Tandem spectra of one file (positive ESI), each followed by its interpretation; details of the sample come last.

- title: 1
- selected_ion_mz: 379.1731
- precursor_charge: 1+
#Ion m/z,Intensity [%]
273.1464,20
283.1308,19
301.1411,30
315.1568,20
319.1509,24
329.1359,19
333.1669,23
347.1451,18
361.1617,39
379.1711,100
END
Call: Composition C20H27O7+; not identified further. RT 6.1 min.
Peak assignments: 273.1464 = C17H21O3+; 283.1308 = C18H19O3+; 301.1411 = C18H21O4+; 315.1568 = C19H23O4+; 319.1509 = C18H23O5+; 329.1359 = C19H21O5+; 333.1669 = C19H25O5+; 361.1617 = C20H25O6+; 379.1711 = precursor

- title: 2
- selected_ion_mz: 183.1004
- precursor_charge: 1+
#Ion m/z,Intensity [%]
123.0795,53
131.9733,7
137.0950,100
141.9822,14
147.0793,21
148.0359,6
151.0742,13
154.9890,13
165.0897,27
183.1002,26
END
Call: Composition C10H15O3+; not identified further. RT 5.9 min.
Peak assignments: 123.0795 = C8H11O+; 137.0950 = C9H13O+; 147.0793 = C10H11O+; 151.0742 = C9H11O2+; 165.0897 = C10H13O2+; 183.1002 = precursor

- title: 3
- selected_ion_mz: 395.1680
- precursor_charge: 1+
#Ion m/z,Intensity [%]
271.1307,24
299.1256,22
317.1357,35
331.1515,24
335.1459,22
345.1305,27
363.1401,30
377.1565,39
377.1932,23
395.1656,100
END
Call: Ion C20H27O8+, likely [M+H]+ of C20H26O8; structure open. RT 5.9 min.
Peak assignments: 271.1307 = C17H19O3+; 299.1256 = C18H19O4+; 317.1357 = C18H21O5+; 331.1515 = C19H23O5+; 335.1459 = C18H23O6+; 345.1305 = C19H21O6+; 363.1401 = C19H23O7+; 377.1565 = C20H25O7+; 395.1656 = precursor

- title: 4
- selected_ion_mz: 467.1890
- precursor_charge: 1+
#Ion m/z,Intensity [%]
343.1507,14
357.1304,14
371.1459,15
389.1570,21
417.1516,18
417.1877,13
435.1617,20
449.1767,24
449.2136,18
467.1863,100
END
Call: Ion C23H31O10+, likely [M+H]+ of C23H30O10; structure open. RT 6.1 min.
Peak assignments: 343.1507 = C20H23O5+; 357.1304 = C20H21O6+; 371.1459 = C21H23O6+; 389.1570 = C21H25O7+; 417.1516 = C22H25O8+; 435.1617 = C22H27O9+; 449.1767 = C23H29O9+; 467.1863 = precursor

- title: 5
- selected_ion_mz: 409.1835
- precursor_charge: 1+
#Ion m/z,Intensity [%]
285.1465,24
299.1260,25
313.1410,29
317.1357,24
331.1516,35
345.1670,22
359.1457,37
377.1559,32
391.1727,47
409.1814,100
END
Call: Ion C21H29O8+, likely [M+H]+ of C21H28O8; structure open. RT 6.2 min.
Peak assignments: 285.1465 = C18H21O3+; 299.1260 = C18H19O4+; 313.1410 = C19H21O4+; 317.1357 = C18H21O5+; 331.1516 = C19H23O5+; 345.1670 = C20H25O5+; 359.1457 = C20H23O6+; 377.1559 = C20H25O7+; 391.1727 = C21H27O7+; 409.1814 = precursor

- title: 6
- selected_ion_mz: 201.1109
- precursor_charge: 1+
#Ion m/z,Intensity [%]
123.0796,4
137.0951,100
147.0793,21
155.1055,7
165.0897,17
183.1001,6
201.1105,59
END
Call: Composition C10H17O4+; not identified further. RT 5.9 min.
Peak assignments: 123.0796 = C8H11O+; 137.0951 = C9H13O+; 147.0793 = C10H11O+; 155.1055 = C9H15O2+; 165.0897 = C10H13O2+; 183.1001 = C10H15O3+; 201.1105 = precursor

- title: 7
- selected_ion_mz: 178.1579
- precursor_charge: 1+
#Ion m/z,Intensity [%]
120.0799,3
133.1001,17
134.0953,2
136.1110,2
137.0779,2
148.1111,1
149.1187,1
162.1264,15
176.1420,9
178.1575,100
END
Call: Ion C12H20N+, likely [M+H]+ of C12H19N; structure open. Likely class: Benzene and substituted derivatives. RT 6.3 min.
Structure candidates for C12H19N [M+H]+, most likely first: 0.31 2,6-Diisopropylaniline, CC(C)c1cccc(C(C)C)c1N; 0.69 not listed
Peak assignments: 120.0799 = C8H10N+; 133.1001 = C10H13+; 134.0953 = C9H12N+; 136.1110 = C9H14N+; 148.1111 = C10H14N+; 162.1264 = C11H16N+; 178.1575 = precursor

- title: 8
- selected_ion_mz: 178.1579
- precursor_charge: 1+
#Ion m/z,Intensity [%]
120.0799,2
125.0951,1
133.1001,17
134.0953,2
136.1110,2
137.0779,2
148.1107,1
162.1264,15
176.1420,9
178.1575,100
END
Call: Ion C12H20N+, likely [M+H]+ of C12H19N; structure open. Likely class: Benzene and substituted derivatives. RT 6.0 min.
Structure candidates for C12H19N [M+H]+, most likely first: 0.31 2,6-Diisopropylaniline, CC(C)c1cccc(C(C)C)c1N; 0.69 not listed
Peak assignments: 120.0799 = C8H10N+; 133.1001 = C10H13+; 134.0953 = C9H12N+; 136.1110 = C9H14N+; 148.1107 = C10H14N+; 162.1264 = C11H16N+; 178.1575 = precursor

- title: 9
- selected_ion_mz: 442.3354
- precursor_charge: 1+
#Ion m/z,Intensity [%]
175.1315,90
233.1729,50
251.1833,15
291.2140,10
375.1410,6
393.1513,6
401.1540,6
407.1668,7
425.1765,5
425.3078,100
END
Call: Ion C21H48NO8+, likely [M+NH4]+ of C21H44O8; structure open. Likely class: Organooxygen compounds. RT 6.1 min.
Peak assignments: 175.1315 = C9H19O3+; 233.1729 = C12H25O4+; 251.1833 = C12H27O5+; 425.3078 = C21H45O8+

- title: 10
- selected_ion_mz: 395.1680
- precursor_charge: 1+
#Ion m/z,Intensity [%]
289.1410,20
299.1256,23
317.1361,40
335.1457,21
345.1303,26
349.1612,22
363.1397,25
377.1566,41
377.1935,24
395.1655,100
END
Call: Ion C20H27O8+, likely [M+H]+ of C20H26O8; structure open. RT 6.1 min.
Peak assignments: 289.1410 = C17H21O4+; 299.1256 = C18H19O4+; 317.1361 = C18H21O5+; 335.1457 = C18H23O6+; 345.1303 = C19H21O6+; 349.1612 = C19H25O6+; 377.1566 = C20H25O7+; 395.1655 = precursor

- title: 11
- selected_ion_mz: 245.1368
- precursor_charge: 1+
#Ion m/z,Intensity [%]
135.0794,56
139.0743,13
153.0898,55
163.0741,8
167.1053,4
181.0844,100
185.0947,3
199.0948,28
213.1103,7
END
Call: Ion C12H21O5+, likely [M+H]+ of C12H20O5; structure open. RT 6.0 min.
Peak assignments: 135.0794 = C9H11O+; 139.0743 = C8H11O2+; 153.0898 = C9H13O2+; 163.0741 = C10H11O2+; 167.1053 = C10H15O2+; 181.0844 = C10H13O3+; 199.0948 = C10H15O4+; 213.1103 = C11H17O4+

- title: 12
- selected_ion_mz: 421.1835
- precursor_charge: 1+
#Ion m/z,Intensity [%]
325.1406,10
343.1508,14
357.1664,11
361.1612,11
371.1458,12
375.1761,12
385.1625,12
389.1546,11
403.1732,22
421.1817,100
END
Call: Composition C22H29O8+; not identified further. RT 6.1 min.
Peak assignments: 325.1406 = C20H21O4+; 343.1508 = C20H23O5+; 357.1664 = C21H25O5+; 361.1612 = C20H25O6+; 371.1458 = C21H23O6+; 385.1625 = C22H25O6+; 403.1732 = C22H27O7+; 421.1817 = precursor

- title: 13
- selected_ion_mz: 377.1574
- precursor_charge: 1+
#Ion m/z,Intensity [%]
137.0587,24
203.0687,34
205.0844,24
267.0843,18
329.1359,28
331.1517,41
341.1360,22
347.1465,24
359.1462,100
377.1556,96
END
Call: Composition C20H25O7+; not identified further. RT 6.2 min.
Peak assignments: 137.0587 = C8H9O2+; 203.0687 = C12H11O3+; 205.0844 = C12H13O3+; 267.0843 = C13H15O6+; 329.1359 = C19H21O5+; 331.1517 = C19H23O5+; 341.1360 = C20H21O5+; 347.1465 = C19H23O6+; 359.1462 = C20H23O6+; 377.1556 = precursor

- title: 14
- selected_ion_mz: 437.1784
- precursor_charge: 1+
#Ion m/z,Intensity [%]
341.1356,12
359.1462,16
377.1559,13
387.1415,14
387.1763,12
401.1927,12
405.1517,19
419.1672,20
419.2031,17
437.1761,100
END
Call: Ion C22H29O9+, likely [M+H]+ of C22H28O9; structure open. RT 6.2 min.
Peak assignments: 341.1356 = C20H21O5+; 359.1462 = C20H23O6+; 377.1559 = C20H25O7+; 387.1415 = C21H23O7+; 405.1517 = C21H25O8+; 419.1672 = C22H27O8+; 437.1761 = precursor

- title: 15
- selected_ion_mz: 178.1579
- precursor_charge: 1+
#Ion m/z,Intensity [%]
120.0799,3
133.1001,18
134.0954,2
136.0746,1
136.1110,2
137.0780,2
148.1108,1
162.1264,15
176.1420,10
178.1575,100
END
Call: Ion C12H20N+, likely [M+H]+ of C12H19N; structure open. Likely class: Benzene and substituted derivatives. RT 6.2 min.
Structure candidates for C12H19N [M+H]+, most likely first: 0.31 2,6-Diisopropylaniline, CC(C)c1cccc(C(C)C)c1N; 0.69 not listed
Peak assignments: 120.0799 = C8H10N+; 133.1001 = C10H13+; 134.0954 = C9H12N+; 136.1110 = C9H14N+; 148.1108 = C10H14N+; 162.1264 = C11H16N+; 178.1575 = precursor

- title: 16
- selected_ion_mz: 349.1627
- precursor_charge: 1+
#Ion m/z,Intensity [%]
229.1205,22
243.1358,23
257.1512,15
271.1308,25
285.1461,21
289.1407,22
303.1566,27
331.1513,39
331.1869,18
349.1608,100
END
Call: Composition C19H25O6+; not identified further. RT 6.2 min.
Peak assignments: 229.1205 = C15H17O2+; 243.1358 = C16H19O2+; 257.1512 = C17H21O2+; 271.1308 = C17H19O3+; 285.1461 = C18H21O3+; 289.1407 = C17H21O4+; 303.1566 = C18H23O4+; 331.1513 = C19H23O5+; 349.1608 = precursor

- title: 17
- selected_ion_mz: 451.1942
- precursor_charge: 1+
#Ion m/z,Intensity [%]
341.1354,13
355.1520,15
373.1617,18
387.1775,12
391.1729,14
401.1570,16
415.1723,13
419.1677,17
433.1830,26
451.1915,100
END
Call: Ion C23H31O9+, likely [M+H]+ of C23H30O9; structure open. RT 6.3 min.
Peak assignments: 341.1354 = C20H21O5+; 355.1520 = C21H23O5+; 373.1617 = C21H25O6+; 387.1775 = C22H27O6+; 391.1729 = C21H27O7+; 401.1570 = C22H25O7+; 415.1723 = C23H27O7+; 419.1677 = C22H27O8+; 433.1830 = C23H29O8+; 451.1915 = precursor

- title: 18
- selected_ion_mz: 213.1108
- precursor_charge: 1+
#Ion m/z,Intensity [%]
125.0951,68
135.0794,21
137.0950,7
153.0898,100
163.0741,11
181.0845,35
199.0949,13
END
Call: Composition C11H17O4+; not identified further. Possibly formed in the source. RT 6.2 min.
Peak assignments: 125.0951 = C8H13O+; 135.0794 = C9H11O+; 137.0950 = C9H13O+; 153.0898 = C9H13O2+; 163.0741 = C10H11O2+; 181.0845 = C10H13O3+; 199.0949 = C10H15O4+

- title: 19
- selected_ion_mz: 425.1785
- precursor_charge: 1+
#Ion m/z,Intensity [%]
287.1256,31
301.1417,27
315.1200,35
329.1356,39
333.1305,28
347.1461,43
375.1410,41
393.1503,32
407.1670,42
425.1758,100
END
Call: Ion C21H29O9+, likely [M+H]+ of C21H28O9; structure open. RT 5.9 min.
Peak assignments: 287.1256 = C17H19O4+; 301.1417 = C18H21O4+; 315.1200 = C18H19O5+; 329.1356 = C19H21O5+; 333.1305 = C18H21O6+; 347.1461 = C19H23O6+; 375.1410 = C20H23O7+; 393.1503 = C20H25O8+; 407.1670 = C21H27O8+; 425.1758 = precursor

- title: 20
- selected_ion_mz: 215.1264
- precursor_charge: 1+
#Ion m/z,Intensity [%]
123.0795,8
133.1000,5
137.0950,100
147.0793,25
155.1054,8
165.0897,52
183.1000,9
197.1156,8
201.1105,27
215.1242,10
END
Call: Ion C11H19O4+, likely [M+H]+ of C11H18O4; structure open. RT 6.0 min.
Peak assignments: 123.0795 = C8H11O+; 133.1000 = C10H13+; 137.0950 = C9H13O+; 147.0793 = C10H11O+; 155.1054 = C9H15O2+; 165.0897 = C10H13O2+; 183.1000 = C10H15O3+; 197.1156 = C11H17O3+; 201.1105 = C10H17O4+; 215.1242 = precursor

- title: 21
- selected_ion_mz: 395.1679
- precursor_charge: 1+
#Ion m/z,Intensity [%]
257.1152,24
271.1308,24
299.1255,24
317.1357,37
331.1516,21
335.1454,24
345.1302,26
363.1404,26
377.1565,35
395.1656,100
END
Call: Ion C20H27O8+, likely [M+H]+ of C20H26O8; structure open. RT 6.2 min.
Peak assignments: 257.1152 = C16H17O3+; 271.1308 = C17H19O3+; 299.1255 = C18H19O4+; 317.1357 = C18H21O5+; 331.1516 = C19H23O5+; 335.1454 = C18H23O6+; 345.1302 = C19H21O6+; 363.1404 = C19H23O7+; 377.1565 = C20H25O7+; 395.1656 = precursor

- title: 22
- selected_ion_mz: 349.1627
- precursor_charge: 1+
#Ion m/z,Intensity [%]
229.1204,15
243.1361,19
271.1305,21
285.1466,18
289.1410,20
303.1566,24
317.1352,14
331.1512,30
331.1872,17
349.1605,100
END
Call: Composition C19H25O6+; not identified further. RT 6.3 min.
Peak assignments: 229.1204 = C15H17O2+; 243.1361 = C16H19O2+; 271.1305 = C17H19O3+; 285.1466 = C18H21O3+; 289.1410 = C17H21O4+; 303.1566 = C18H23O4+; 317.1352 = C18H21O5+; 331.1512 = C19H23O5+; 349.1605 = precursor

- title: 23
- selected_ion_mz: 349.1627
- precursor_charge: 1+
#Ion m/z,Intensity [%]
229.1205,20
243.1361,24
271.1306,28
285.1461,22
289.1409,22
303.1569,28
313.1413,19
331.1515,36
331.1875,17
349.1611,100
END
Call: Composition C19H25O6+; not identified further. RT 5.9 min.
Peak assignments: 229.1205 = C15H17O2+; 243.1361 = C16H19O2+; 271.1306 = C17H19O3+; 285.1461 = C18H21O3+; 289.1409 = C17H21O4+; 303.1569 = C18H23O4+; 313.1413 = C19H21O4+; 331.1515 = C19H23O5+; 349.1611 = precursor

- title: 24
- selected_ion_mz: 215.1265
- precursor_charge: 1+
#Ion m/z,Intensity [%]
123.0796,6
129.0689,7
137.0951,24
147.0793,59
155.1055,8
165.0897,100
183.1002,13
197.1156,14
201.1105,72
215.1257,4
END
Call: Composition C11H19O4+; not identified further. RT 5.9 min.
Peak assignments: 123.0796 = C8H11O+; 129.0689 = C10H9+; 137.0951 = C9H13O+; 147.0793 = C10H11O+; 155.1055 = C9H15O2+; 165.0897 = C10H13O2+; 183.1002 = C10H15O3+; 197.1156 = C11H17O3+; 201.1105 = C10H17O4+; 215.1257 = precursor

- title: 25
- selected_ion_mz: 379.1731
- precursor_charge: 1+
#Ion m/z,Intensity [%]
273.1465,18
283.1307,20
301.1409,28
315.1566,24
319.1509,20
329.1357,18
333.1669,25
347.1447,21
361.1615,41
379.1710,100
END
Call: Ion C20H27O7+, likely [M+H]+ of C20H26O7; structure open. RT 6.0 min.
Peak assignments: 273.1465 = C17H21O3+; 283.1307 = C18H19O3+; 301.1409 = C18H21O4+; 315.1566 = C19H23O4+; 319.1509 = C18H23O5+; 329.1357 = C19H21O5+; 333.1669 = C19H25O5+; 361.1615 = C20H25O6+; 379.1710 = precursor

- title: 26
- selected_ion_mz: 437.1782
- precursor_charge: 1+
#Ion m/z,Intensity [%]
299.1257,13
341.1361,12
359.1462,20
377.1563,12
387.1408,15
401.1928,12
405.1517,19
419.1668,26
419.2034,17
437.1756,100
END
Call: Ion C22H29O9+, likely [M+H]+ of C22H28O9; structure open. RT 6.1 min.
Peak assignments: 299.1257 = C18H19O4+; 341.1361 = C20H21O5+; 359.1462 = C20H23O6+; 377.1563 = C20H25O7+; 387.1408 = C21H23O7+; 405.1517 = C21H25O8+; 419.1668 = C22H27O8+; 437.1756 = precursor

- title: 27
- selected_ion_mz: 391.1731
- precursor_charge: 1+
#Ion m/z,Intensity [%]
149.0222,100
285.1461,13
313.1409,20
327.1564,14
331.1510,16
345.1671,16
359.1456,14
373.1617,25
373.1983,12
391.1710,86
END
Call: Composition C21H27O7+; not identified further. RT 6.1 min.
Peak assignments: 149.0222 = C8H5O3+; 285.1461 = C18H21O3+; 313.1409 = C19H21O4+; 327.1564 = C20H23O4+; 331.1510 = C19H23O5+; 345.1671 = C20H25O5+; 359.1456 = C20H23O6+; 373.1617 = C21H25O6+; 391.1710 = precursor

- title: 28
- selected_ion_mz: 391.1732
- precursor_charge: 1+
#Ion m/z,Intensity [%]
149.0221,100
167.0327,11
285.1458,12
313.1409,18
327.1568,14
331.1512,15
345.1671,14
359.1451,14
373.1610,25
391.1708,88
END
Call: Composition C21H27O7+; not identified further. RT 6.3 min.
Peak assignments: 149.0221 = C8H5O3+; 167.0327 = C8H7O4+; 285.1458 = C18H21O3+; 313.1409 = C19H21O4+; 327.1568 = C20H23O4+; 331.1512 = C19H23O5+; 345.1671 = C20H25O5+; 359.1451 = C20H23O6+; 373.1610 = C21H25O6+; 391.1708 = precursor

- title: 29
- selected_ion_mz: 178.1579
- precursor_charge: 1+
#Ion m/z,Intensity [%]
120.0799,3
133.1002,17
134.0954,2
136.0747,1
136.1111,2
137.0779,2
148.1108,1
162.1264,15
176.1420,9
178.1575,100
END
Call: Ion C12H20N+, likely [M+H]+ of C12H19N; structure open. RT 6.1 min.
Structure candidates for C12H19N [M+H]+, most likely first: 0.31 2,6-Diisopropylaniline, CC(C)c1cccc(C(C)C)c1N; 0.69 not listed
Peak assignments: 120.0799 = C8H10N+; 133.1002 = C10H13+; 134.0954 = C9H12N+; 136.1111 = C9H14N+; 148.1108 = C10H14N+; 162.1264 = C11H16N+; 178.1575 = precursor

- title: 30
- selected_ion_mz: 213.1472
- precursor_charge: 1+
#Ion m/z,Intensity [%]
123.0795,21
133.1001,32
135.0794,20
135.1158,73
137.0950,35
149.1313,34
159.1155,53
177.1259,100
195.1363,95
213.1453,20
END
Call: Composition C12H21O3+; not identified further. RT 6.1 min.
Peak assignments: 123.0795 = C8H11O+; 133.1001 = C10H13+; 135.0794 = C9H11O+; 135.1158 = C10H15+; 137.0950 = C9H13O+; 149.1313 = C11H17+; 159.1155 = C12H15+; 177.1259 = C12H17O+; 195.1363 = C12H19O2+; 213.1453 = precursor

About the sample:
Listed for the study as a whole: Synechococcus, environmental samples
Instrument: Orbitrap Fusion
Study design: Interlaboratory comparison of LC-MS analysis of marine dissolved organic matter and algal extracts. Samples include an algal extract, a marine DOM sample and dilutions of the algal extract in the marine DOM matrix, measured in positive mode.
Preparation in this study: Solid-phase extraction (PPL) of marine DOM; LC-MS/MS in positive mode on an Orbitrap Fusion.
This injection: material: marine DOM (PPL extract); method: positive mode MS2, Orbitrap Fusion
Study: DOM Interlab-LCMS 2021 - lab20
